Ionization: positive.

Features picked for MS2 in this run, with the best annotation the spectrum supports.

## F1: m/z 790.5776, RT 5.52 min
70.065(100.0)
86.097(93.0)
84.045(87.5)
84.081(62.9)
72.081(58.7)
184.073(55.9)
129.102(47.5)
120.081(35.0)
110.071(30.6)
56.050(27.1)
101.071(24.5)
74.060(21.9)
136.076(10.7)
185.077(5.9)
Main product ions: 184.073 C5H15NO4P+, 86.097 C5H12N+, 84.081 C5H10N+, 84.045 C4H6NO+, 72.081 C4H10N+, 70.065 C4H8N+. Lipid: PC O-38:7 (C46H80NO7P, [M+H]+).

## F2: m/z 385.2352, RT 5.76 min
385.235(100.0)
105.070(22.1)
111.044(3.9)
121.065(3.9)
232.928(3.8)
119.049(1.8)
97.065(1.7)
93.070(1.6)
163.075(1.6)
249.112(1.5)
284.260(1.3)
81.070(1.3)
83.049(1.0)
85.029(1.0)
The ion is C22H34NaO4+. Another ion of the same compound would help confirm this. Confidence 0.94.

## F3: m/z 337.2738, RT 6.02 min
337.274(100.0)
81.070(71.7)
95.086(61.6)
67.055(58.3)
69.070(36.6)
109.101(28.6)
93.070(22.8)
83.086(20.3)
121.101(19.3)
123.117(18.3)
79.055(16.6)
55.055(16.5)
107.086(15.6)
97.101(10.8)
Peaks explained: 109.101 C8H13+, 95.086 C7H11+, 93.070 C7H9+, 81.070 C6H9+, 69.070 C5H9+, 67.055 C5H7+. The ion is C21H37O3+. Confidence 1.00.

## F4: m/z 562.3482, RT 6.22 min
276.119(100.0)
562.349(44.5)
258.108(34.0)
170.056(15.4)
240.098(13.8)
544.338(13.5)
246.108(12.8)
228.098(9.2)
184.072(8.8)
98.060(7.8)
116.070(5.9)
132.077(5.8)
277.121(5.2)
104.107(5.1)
Fragment formulas: 276.119 C10H18N3O6+, 258.108 C10H16N3O5+, 240.098 C10H14N3O4+, 170.056 C6H8N3O3+. Formula only (level 4): C30H47N3O7, [M+H]+.

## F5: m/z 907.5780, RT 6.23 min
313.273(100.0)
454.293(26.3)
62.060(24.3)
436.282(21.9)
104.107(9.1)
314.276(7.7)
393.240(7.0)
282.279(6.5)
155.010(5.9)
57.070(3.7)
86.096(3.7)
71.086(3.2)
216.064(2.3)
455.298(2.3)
Assigned ions: 454.293 C21H45NO7P+, 436.282 C21H43NO6P+, 313.273 C19H37O3+, 282.279 C18H36NO+, 104.107 C5H14NO+, 62.060 C2H8NO+. The ion is C42H89N2O14P2+. Confidence 0.99.

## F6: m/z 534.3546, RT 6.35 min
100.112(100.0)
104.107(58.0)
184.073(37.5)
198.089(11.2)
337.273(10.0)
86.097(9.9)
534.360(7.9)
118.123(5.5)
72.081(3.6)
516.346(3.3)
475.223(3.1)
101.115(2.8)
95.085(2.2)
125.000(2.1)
Fragment formulas: 104.107 C5H14NO+, 100.112 C6H14N+. lysophosphatidylcholine; LPC 19:2; C27H52NO7P; [M+H]+.

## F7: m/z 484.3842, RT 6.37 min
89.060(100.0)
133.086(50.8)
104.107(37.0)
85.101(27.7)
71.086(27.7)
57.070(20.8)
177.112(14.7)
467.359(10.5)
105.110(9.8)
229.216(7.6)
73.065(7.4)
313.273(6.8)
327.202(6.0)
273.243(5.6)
Fragments: 133.086 C6H13O3+, 89.060 C4H9O2+, 85.101 C6H13+, 71.086 C5H11+. The ion is C24H54NO8+. Likely class: Organooxygen compounds. Confidence 1.00.

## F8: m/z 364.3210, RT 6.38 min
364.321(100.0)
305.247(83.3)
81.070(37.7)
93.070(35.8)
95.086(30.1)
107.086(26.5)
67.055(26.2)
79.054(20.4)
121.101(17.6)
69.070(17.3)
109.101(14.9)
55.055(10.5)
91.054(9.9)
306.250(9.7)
Main product ions: 305.247 C20H33O2+, 95.086 C7H11+, 93.070 C7H9+, 81.070 C6H9+. Likely formula C23H42NO2 ([M]+, ion C23H42NO2+). Confidence 0.86.

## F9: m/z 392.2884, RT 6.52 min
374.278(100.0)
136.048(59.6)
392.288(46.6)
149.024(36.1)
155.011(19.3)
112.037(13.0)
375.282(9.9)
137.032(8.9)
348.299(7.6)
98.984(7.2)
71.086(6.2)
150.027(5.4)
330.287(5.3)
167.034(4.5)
Peaks explained: 374.278 C20H37N3NaO2+, 136.048 C4H7N3NaO+. Likely formula C20H39N3O3 ([M+Na]+, ion C20H39N3NaO3+). Confidence 0.96.

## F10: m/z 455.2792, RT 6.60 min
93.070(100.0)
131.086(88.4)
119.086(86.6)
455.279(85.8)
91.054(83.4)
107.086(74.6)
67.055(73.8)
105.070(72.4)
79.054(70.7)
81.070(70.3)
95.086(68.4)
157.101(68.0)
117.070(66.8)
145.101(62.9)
Fragment formulas: 131.086 C10H11+, 119.086 C9H11+, 107.086 C8H11+, 93.070 C7H9+, 91.054 C7H7+, 67.055 C5H7+. The ion is C28H39O5+. Confidence 0.96.

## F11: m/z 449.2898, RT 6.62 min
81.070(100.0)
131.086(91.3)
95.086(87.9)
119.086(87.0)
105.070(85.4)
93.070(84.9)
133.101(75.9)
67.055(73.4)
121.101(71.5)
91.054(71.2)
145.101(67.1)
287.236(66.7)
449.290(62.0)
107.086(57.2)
Fragment formulas: 131.086 C10H11+, 81.070 C6H9+. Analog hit: FA 20:4;O | [M+H-H2O]+ | delta +146.0579 | +C6H10O4. (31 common, 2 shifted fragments) That gives C26H41O6+. The formula is firmer than the structure.

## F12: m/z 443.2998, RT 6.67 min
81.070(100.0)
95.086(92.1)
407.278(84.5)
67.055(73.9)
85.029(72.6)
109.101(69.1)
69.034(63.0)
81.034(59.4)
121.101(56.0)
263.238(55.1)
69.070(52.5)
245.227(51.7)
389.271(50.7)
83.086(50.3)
Tentative composition C24H43O7+. Another ion of the same compound would help confirm this. Confidence 0.79.

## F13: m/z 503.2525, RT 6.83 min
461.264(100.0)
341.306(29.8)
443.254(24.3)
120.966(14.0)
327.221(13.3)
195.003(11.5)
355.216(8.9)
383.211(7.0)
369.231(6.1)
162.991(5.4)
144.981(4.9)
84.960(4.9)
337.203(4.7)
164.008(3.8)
Unknown.

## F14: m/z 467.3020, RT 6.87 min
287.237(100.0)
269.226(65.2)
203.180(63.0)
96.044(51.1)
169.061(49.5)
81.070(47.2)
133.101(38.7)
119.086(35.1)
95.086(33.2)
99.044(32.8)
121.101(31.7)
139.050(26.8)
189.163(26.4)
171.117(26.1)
Peaks explained: 287.237 C20H31O+, 269.226 C20H29+, 203.180 C15H23+. The ion is C26H43O7+. Confidence 0.93.

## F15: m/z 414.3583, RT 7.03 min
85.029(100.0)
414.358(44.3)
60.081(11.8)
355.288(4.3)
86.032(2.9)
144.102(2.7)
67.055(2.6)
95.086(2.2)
Fragments: 85.029 C4H5O2+, 60.081 C3H10N+. The ion is C24H48NO4+. Confidence 1.00.

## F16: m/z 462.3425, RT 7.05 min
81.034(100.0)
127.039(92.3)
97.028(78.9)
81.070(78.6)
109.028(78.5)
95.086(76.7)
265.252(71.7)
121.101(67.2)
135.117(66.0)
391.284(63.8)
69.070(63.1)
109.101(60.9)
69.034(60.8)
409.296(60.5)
Peaks explained: 127.039 C6H7O3+, 109.028 C6H5O2+, 97.028 C5H5O2+, 95.086 C7H11+, 81.070 C6H9+, 81.034 C5H5O+. Likely formula C24H44O7 ([M+NH4]+, ion C24H48NO7+). Confidence 0.99.

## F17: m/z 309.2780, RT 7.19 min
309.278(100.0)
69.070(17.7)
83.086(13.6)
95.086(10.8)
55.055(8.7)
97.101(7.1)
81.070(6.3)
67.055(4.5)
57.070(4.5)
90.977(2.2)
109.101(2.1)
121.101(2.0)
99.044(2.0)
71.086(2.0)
Assigned ions: 97.101 C7H13+, 95.086 C7H11+, 83.086 C6H11+, 81.070 C6H9+, 69.070 C5H9+, 55.055 C4H7+. The ion is C20H37O2+. Confidence 1.00.

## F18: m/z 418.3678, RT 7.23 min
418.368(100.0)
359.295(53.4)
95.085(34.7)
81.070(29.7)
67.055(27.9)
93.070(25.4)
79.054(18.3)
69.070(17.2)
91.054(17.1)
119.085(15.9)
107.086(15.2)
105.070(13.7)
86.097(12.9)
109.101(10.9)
Main product ions: 359.295 C24H39O2+, 95.085 C7H11+, 81.070 C6H9+. The ion is C27H48NO2+. Confidence 0.99.

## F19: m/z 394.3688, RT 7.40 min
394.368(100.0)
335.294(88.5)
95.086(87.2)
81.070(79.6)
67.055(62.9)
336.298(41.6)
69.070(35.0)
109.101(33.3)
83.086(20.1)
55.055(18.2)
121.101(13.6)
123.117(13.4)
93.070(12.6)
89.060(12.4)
Assigned ions: 335.294 C22H39O2+, 95.086 C7H11+, 81.070 C6H9+. Likely formula C25H48NO2 ([M]+, ion C25H48NO2+). Confidence 0.91.

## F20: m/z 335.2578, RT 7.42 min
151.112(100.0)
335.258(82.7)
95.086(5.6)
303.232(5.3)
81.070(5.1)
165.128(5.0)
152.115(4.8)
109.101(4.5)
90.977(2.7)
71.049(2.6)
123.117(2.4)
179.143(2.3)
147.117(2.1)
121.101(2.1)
Main product ions: 151.112 C10H15O+, 95.086 C7H11+. The ion is C21H35O3+. Confidence 0.94.

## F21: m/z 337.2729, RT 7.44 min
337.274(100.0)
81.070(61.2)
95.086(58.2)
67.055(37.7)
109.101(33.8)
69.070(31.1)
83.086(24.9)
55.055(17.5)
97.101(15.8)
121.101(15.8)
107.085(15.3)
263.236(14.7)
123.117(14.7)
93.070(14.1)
Peaks explained: 109.101 C8H13+, 95.086 C7H11+, 81.070 C6H9+, 67.055 C5H7+. Lipid MG 18:2 (C21H38O4, [M+H-H2O]+); chains and positions are not fixed. Confidence 0.91.

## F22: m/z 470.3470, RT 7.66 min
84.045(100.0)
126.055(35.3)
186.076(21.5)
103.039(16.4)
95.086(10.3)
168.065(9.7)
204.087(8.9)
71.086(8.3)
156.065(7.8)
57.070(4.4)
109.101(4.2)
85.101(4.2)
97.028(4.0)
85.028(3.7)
Assigned ions: 126.055 C6H8NO2+, 84.045 C4H6NO+. The ion is C26H48NO6+. Confidence 0.94.

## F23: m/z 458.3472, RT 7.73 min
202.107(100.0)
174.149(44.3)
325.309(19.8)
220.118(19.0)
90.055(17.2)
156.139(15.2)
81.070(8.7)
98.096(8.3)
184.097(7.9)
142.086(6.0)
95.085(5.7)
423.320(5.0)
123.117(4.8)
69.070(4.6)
Fragments: 220.118 C9H18NO5+, 202.107 C9H16NO4+, 174.149 C9H20NO2+, 156.139 C9H18NO+, 90.055 C3H8NO2+, 81.070 C6H9+. Likely formula C25H47NO6 ([M+H]+, ion C25H48NO6+). Confidence 0.93.
Ranked candidates for C25H47NO6 [M+H]+: CCCCCCCCCCCCCCCC(=O)OCC(C)(C)C(O)C(=O)NCCC(=O)O 0.46; none of these 0.54

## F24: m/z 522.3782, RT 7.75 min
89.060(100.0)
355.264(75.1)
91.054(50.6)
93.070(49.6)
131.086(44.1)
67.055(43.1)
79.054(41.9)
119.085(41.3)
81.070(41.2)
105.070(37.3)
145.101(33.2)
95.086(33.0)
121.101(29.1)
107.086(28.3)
Main product ions: 93.070 C7H9+, 91.054 C7H7+. Tentative composition C30H52NO6+. Confidence 0.87.

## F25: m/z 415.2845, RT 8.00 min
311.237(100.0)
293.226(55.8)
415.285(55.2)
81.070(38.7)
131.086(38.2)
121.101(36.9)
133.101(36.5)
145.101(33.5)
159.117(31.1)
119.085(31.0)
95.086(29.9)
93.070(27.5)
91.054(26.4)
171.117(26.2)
Main product ions: 311.237 C22H31O+, 293.226 C22H29+, 81.070 C6H9+. Tentative composition C26H39O4+. Confidence 0.69.

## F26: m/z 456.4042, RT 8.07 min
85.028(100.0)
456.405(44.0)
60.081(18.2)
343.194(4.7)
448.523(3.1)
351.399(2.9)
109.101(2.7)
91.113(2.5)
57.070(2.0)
Peaks explained: 85.028 C4H5O2+, 60.081 C3H10N+. The ion is C27H54NO4+. Likely class: Fatty Acyls. Confidence 1.00.

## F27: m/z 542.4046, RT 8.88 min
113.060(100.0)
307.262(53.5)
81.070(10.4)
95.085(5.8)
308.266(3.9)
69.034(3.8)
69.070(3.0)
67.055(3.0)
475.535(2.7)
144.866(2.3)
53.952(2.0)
Assigned ions: 307.262 C20H35O2+, 113.060 C6H9O2+, 95.085 C7H11+, 81.070 C6H9+. Likely formula C30H52O7 ([M+NH4]+, ion C30H56NO7+). Confidence 0.91.
Ranked candidates for C30H52O7 [M+NH4]+: C=C(C)C(=O)OCCOCCOCCOCCOC(=O)CCCCCCCC=CCC=CCCCCC (in silico) 0.20; none of these 0.80
